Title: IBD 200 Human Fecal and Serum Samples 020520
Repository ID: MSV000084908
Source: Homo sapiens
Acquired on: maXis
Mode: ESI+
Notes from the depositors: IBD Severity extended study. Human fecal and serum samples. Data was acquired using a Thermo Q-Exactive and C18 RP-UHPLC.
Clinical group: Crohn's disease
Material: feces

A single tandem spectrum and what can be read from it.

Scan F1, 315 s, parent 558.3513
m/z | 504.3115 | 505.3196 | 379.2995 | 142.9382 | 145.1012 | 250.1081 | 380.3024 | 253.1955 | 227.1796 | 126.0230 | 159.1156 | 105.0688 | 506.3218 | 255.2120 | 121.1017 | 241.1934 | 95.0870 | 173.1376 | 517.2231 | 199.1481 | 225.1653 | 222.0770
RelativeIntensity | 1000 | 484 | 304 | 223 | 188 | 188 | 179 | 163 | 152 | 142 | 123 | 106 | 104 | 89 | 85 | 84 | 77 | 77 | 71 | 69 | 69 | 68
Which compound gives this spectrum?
Likely formula C29H51NO7S ([M+H]+, ion C29H52NO7S+). Likely class: Steroids and steroid derivatives. Confidence 0.91.
Ranked candidates for C29H51NO7S [M+H]+: CC(CCCC(C)C1CCC2C3C(O)CC4CC(O)CCC4(C)C3CC(O)C12C)C(=O)NCCS(=O)(=O)O (0.40); CC(CCCC(C)C1CCC2C3C(O)CC4CC(O)CC(O)C4(C)C3CCC12C)C(=O)NCCS(=O)(=O)O (0.05); something else (0.55)
Fragment ions: 105.0688: C8H9+; 121.1017: C9H13+; 145.1012: C11H13+; 199.1481: C15H19+; 227.1796: C17H23+; 250.1081: C13H16NO4+; 253.1955: C19H25+; 379.2995: C27H39O+; 505.3196: C26H49O7S+ (loss of C3H3N)
